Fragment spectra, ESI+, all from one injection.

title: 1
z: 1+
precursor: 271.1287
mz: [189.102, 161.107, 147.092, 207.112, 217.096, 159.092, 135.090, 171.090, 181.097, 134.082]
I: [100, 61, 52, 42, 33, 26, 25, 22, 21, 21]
ann: ["C11H13N2O+ (CH6O4 lost)", "C10H13N2+", "C9H11N2+", "C11H15N2O2+ (CH2O2 + H2O lost)", "C12H13N2O2+ (3 H2O lost)", "C10H11N2+", null, null, "C9H13N2O2+ (C3H6O3 lost)", "C5H12NO3+"]
Annotation: Likely formula C12H18N2O5 ([M+H]+, ion C12H19N2O5+). Retention 147 s.

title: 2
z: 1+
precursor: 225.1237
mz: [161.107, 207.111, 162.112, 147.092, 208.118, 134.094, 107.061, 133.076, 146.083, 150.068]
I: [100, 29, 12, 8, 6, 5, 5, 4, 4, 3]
ann: ["C10H13N2+ (CH2O2 + H2O lost)", "C11H15N2O2+ (H2O lost)", null, "C9H11N2+ (C2H6O3 lost)", null, null, "C6H7N2+", "C8H9N2+ (C3H8O3 lost)", null, null]
Annotation: Likely formula C11H16N2O3 ([M+H]+, ion C11H17N2O3+). Retention 147 s.

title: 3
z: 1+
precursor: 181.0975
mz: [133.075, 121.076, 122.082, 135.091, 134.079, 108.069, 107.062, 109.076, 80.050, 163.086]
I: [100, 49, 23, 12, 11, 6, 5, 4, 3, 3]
ann: ["C8H9N2+ (CH4O2 lost)", "C7H9N2+ (C2H4O2 lost)", null, "C8H11N2+ (CH2O2 lost)", null, null, null, "C6H9N2+ (C3H4O2 lost)", null, null]
Annotation: Ion formula C9H13N2O2+; adduct and structure open. Retention 162 s.

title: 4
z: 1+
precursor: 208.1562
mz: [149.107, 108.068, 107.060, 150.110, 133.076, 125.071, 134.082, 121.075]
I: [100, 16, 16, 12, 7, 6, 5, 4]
ann: ["C9H13N2+ (CH5N3 lost)", "C6H8N2+•", "C6H7N2+", null, "C8H9N2+ (C2H9N3 lost)", null, null, "C7H9N2+ (C3H9N3 lost)"]
Annotation: Likely formula C10H17N5 ([M+H]+, ion C10H18N5+). Retention 182 s.

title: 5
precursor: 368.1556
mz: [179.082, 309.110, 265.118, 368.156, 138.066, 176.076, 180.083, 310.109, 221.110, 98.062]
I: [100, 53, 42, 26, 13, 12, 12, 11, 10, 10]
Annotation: Not annotated. Retention 188 s.

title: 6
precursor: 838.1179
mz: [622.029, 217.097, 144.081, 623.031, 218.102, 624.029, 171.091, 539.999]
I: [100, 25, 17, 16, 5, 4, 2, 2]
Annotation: No confident match or formula. Retention 196 s.

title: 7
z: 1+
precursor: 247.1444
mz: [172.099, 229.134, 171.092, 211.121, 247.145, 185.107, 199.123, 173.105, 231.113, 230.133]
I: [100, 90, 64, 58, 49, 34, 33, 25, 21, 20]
ann: ["C11H12N2+•", "C14H17N2O+ (H2O lost)", "C11H11N2+ (C3H8O2 lost)", "C14H15N2+ (2 H2O lost)", "C14H19N2O2+ precursor", "C12H13N2+ (C2H6O2 lost)", "C13H15N2+ (CH4O2 lost)", null, "C13H15N2O2+ (CH4 lost)", null]
Annotation: Best ion formula, uncertain: C14H19N2O2+. Retention 198 s.

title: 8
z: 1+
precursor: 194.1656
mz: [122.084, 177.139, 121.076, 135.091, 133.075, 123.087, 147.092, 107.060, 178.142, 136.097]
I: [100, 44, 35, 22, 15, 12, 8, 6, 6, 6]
ann: ["C7H10N2+•", "C11H17N2+ (NH3 lost)", "C7H9N2+ (C4H11N lost)", "C8H11N2+ (C3H9N lost)", null, null, null, "C6H7N2+ (C5H13N lost)", null, null]
Annotation: Likely formula C11H19N3 ([M+H]+, ion C11H20N3+). Retention 202 s.

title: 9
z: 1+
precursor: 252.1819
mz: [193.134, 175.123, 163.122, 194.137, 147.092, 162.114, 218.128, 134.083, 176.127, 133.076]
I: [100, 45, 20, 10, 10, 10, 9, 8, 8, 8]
ann: ["C11H17N2O+ (CH5N3 lost)", "C11H15N2+ (CH7N3O lost)", "C10H15N2+ (C2H7N3O lost)", null, "C9H11N2+", null, null, null, null, "C8H9N2+"]
Annotation: Likely formula C12H21N5O ([M+H]+, ion C12H22N5O+). Retention 205 s.

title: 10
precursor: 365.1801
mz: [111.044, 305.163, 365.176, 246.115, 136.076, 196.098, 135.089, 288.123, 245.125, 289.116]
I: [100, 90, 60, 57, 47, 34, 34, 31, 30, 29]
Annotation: Unassigned. Retention 213 s.

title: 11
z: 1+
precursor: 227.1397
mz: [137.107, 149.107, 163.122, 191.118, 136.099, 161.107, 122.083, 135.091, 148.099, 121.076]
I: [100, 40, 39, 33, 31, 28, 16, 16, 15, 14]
ann: ["C8H13N2+ (C3H6O3 lost)", "C9H13N2+ (C2H6O3 lost)", "C10H15N2+ (CH2O2 + H2O lost)", "C11H15N2O+ (2 H2O lost)", "C8H12N2+•", "C10H13N2+ (CH6O3 lost)", "C7H10N2+•", "C8H11N2+ (C3H8O3 lost)", "C9H12N2+•", "C7H9N2+"]
Annotation: Likely formula C11H18N2O3 ([M+H]+, ion C11H19N2O3+). Likely class: Diazines. Retention 218 s.

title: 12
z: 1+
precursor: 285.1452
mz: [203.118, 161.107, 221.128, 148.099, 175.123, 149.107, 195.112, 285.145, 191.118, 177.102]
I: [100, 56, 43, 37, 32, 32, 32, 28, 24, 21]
ann: ["C12H15N2O+ (CH6O4 lost)", "C10H13N2+", "C12H17N2O2+ (CH2O2 + H2O lost)", "C9H12N2+•", "C11H15N2+", "C9H13N2+", "C10H15N2O2+ (C3H6O3 lost)", "C13H21N2O5+ precursor", "C11H15N2O+ (C2H6O4 lost)", "C10H13N2O+"]
Annotation: Likely formula C13H20N2O5 ([M+H]+, ion C13H21N2O5+). Retention 219 s.

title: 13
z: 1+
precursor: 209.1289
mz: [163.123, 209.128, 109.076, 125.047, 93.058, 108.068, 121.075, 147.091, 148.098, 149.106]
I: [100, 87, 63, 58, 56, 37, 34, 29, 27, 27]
ann: ["C10H15N2+ (CH2O2 lost)", "C11H17N2O2+ precursor", "C6H9N2+", "C6H7NO2+•", "C6H7N+•", "C6H8N2+•", "C7H9N2+ (C4H8O2 lost)", "C9H11N2+ (C2H6O2 lost)", "C9H12N2+•", "C9H13N2+ (C2H4O2 lost)"]
Annotation: Ion formula C11H17N2O2+; adduct and structure open. Likely class: Carboxylic acids and derivatives. Retention 219 s.

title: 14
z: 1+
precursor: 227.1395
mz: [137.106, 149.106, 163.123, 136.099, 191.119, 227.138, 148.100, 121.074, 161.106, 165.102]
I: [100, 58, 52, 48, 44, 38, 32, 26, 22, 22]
ann: ["C8H13N2+ (C3H6O3 lost)", "C9H13N2+ (C2H6O3 lost)", "C10H15N2+ (CH2O2 + H2O lost)", "C8H12N2+•", "C11H15N2O+ (2 H2O lost)", "C11H19N2O3+ precursor", "C9H12N2+•", null, null, "C9H13N2O+ (C2H6O2 lost)"]
Annotation: Likely formula C11H18N2O3 ([M+H]+, ion C11H19N2O3+). Likely class: Diazines. Retention 220 s.

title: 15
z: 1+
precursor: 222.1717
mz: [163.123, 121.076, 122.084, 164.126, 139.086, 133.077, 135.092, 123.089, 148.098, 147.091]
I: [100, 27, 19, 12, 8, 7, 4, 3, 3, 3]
ann: ["C10H15N2+ (CH5N3 lost)", "C7H9N2+", "C7H10N2+•", null, null, "C8H9N2+ (C3H11N3 lost)", "C8H11N2+ (C3H9N3 lost)", null, null, null]
Annotation: Likely formula C11H19N5 ([M+H]+, ion C11H20N5+). Likely class: Diazines. Retention 224 s.

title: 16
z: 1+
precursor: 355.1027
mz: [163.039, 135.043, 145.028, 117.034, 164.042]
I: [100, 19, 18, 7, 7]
ann: ["C9H7O3+", "C8H7O2+", "C9H5O2+", "C8H5O+", null]
Annotation: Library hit: Chlorogenic Acid; C16H18O9; [M+H]+; O=C(C=Cc1ccc(O)c(O)c1)OC1CC(O)(C(=O)O)CC(O)C1O. The spectrum does not separate it from Cryptochlorogenic acid (O=C(C=Cc1ccc(O)c(O)c1)OC1C(O)CC(O)(C(=O)O)CC1O). Belongs to Organooxygen compounds. Retention 238 s.

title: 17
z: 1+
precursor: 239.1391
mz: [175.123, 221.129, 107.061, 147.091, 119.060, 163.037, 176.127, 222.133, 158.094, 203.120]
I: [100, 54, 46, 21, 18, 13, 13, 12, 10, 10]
ann: ["C11H15N2+ (CH2O2 + H2O lost)", "C12H17N2O2+ (H2O lost)", "C6H7N2+", "C9H11N2+ (C3H8O3 lost)", "C7H7N2+", null, null, null, null, null]
Annotation: Likely formula C12H18N2O3 ([M+H]+, ion C12H19N2O3+). Retention 239 s.

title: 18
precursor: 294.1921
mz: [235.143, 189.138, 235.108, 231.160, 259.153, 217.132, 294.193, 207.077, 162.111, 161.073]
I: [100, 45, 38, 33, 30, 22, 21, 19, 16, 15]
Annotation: Unknown. Retention 250 s.

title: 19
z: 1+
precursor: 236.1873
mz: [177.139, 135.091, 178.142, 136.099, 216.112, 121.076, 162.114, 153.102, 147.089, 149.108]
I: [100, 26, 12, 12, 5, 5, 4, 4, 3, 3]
ann: ["C11H17N2+ (CH5N3 lost)", "C8H11N2+", null, "C8H12N2+•", null, "C7H9N2+", null, null, null, null]
Annotation: Likely formula C12H21N5 ([M+H]+, ion C12H22N5+). Retention 253 s.

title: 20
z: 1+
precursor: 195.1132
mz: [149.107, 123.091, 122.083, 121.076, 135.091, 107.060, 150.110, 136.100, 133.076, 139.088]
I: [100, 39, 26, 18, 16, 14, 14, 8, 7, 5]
ann: ["C9H13N2+ (CH2O2 lost)", "C7H11N2+ (C3H4O2 lost)", "C7H10N2+•", "C7H9N2+ (C3H6O2 lost)", "C8H11N2+ (C2H4O2 lost)", "C6H7N2+ (C4H8O2 lost)", null, null, "C8H9N2+ (C2H6O2 lost)", "C7H11N2O+ (C3H4O lost)"]
Annotation: Ion formula C10H15N2O2+; adduct and structure open. Likely class: Diazines. Retention 258 s.

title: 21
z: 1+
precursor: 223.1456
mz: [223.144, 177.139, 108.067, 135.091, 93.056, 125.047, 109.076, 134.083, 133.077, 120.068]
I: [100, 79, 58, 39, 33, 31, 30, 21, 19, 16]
ann: ["C12H19N2O2+ precursor", "C11H17N2+ (CH2O2 lost)", "C6H8N2+•", "C8H11N2+ (C4H8O2 lost)", "C6H7N+•", "C6H7NO2+•", "C6H9N2+", "C8H10N2+•", "C8H9N2+ (C4H10O2 lost)", "C7H8N2+•"]
Annotation: Ion formula C12H19N2O2+; adduct and structure open. Likely class: Carboxylic acids and derivatives. Retention 264 s.

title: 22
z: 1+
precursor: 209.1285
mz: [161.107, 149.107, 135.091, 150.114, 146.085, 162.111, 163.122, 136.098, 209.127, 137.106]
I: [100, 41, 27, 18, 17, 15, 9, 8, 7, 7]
ann: ["C10H13N2+ (CH4O2 lost)", "C9H13N2+ (C2H4O2 lost)", "C8H11N2+ (C3H6O2 lost)", "C9H14N2+•", "C9H10N2+•", null, "C10H15N2+ (CH2O2 lost)", null, "C11H17N2O2+ precursor", null]
Annotation: Ion formula C11H17N2O2+; adduct and structure open. Retention 267 s.

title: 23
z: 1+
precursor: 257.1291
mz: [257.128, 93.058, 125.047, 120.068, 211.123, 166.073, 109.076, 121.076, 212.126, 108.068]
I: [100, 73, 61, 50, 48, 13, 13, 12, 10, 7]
ann: ["C15H17N2O2+ precursor", "C6H7N+•", "C6H7NO2+•", "C7H8N2+•", "C14H15N2+ (CH2O2 lost)", "C8H10N2O2+•", "C6H9N2+", "C7H9N2+", null, "C6H8N2+•"]
Annotation: Ion formula C15H17N2O2+; adduct and structure open. Likely class: Carboxylic acids and derivatives. Retention 271 s.

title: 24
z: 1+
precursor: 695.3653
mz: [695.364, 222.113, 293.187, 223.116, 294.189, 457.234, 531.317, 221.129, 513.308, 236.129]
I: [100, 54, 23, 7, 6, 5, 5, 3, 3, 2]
ann: ["C37H51N4O9+ precursor", "C12H16NO3+", "C16H25N2O3+", null, null, null, null, "C12H17N2O2+", null, null]
Annotation: Likely formula C37H50N4O9 ([M+H]+, ion C37H51N4O9+). Likely class: Phenols. Retention 285 s.
Possible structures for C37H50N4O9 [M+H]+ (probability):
  0.19 NCCCN(CCCCN(CCCNC(=O)CCc1ccc(O)c(O)c1)C(=O)CCc1ccc(O)c(O)c1)C(=O)CCc1ccc(O)c(O)c1
  0.19 O=C(CCc1ccc(O)c(O)c1)NCCCNCCCCN(CCCNC(=O)CCc1ccc(O)c(O)c1)C(=O)CCc1ccc(O)c(O)c1 (in silico)
  0.62 not listed

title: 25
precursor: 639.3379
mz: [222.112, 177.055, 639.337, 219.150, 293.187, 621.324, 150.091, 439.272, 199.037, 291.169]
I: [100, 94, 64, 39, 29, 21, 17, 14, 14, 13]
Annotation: Unassigned. Retention 295 s.

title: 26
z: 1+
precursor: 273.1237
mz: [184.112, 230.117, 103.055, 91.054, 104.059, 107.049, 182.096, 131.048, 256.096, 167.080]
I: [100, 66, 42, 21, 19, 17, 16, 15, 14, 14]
ann: ["C13H14N+ (C2H3NO3 lost)", "C14H16NO2+ (HNCO lost)", "C8H7+", "C7H7+", null, "C7H7O+", "C13H12N+ (C2H5NO3 lost)", "C9H7O+", "C15H14NO3+ (NH3 lost)", "C8H11N2O2+"]
Annotation: Likely formula C15H16N2O3 ([M+H]+, ion C15H17N2O3+). Retention 336 s.

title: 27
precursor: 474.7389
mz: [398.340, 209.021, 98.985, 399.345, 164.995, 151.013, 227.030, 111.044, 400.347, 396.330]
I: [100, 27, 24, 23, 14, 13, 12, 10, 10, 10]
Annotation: Not annotated. Retention 346 s.

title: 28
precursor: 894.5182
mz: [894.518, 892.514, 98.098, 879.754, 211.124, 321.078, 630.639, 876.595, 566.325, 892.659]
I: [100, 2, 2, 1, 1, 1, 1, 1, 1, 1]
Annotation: Not annotated. Retention 353 s.

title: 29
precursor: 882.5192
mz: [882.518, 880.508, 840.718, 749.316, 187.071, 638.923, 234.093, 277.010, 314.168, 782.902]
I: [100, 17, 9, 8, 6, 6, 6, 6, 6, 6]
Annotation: Not annotated. Retention 356 s.

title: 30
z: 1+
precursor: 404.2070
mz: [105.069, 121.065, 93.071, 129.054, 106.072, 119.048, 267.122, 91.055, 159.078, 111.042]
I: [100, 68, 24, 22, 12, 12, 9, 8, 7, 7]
ann: ["C8H9+", "C8H9O+", null, "C6H9O3+", null, "C8H7O+", "C14H19O5+", "C7H7+", null, null]
Annotation: Likely formula C22H26O6 ([M+NH4]+, ion C22H30NO6+). Retention 434 s.
Possible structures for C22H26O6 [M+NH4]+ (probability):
  0.46 Cc1ccc(C2OC3COC(c4ccc(C)cc4)OC3C(C(O)CO)O2)cc1
  0.08 Cc1ccc(C2OCC(C(O)C(O)C3COC(c4ccc(C)cc4)O3)O2)cc1
  0.05 Cc1ccccc1C1OC2COC(c3ccccc3C)OC2C(C(O)CO)O1
  0.05 Cc1ccc(C2OCC(C3OC(c4ccc(C)cc4)OC3C(O)CO)O2)cc1
  0.36 not listed

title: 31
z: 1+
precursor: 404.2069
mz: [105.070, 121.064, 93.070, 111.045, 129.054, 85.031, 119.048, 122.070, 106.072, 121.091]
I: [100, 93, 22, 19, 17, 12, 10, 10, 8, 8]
ann: ["C8H9+", "C8H9O+", "C7H9+", "C6H7O2+", "C6H9O3+", null, "C8H7O+", null, null, null]
Annotation: Likely formula C22H26O6 ([M+NH4]+, ion C22H30NO6+). Retention 436 s.
Possible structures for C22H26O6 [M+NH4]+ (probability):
  0.46 Cc1ccc(C2OC3COC(c4ccc(C)cc4)OC3C(C(O)CO)O2)cc1
  0.08 Cc1ccc(C2OCC(C(O)C(O)C3COC(c4ccc(C)cc4)O3)O2)cc1
  0.05 Cc1ccccc1C1OC2COC(c3ccccc3C)OC2C(C(O)CO)O1
  0.05 Cc1ccc(C2OCC(C3OC(c4ccc(C)cc4)OC3C(O)CO)O2)cc1
  0.36 not listed

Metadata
Sample origin: Solanum tuberosum
Instrument: maXis Impact
Preparation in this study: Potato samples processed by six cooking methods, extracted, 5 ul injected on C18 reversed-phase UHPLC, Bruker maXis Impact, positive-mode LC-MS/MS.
Material: potato tuber
Treatment: Chips
Strain: Atlantic
Flesh color: White
Method: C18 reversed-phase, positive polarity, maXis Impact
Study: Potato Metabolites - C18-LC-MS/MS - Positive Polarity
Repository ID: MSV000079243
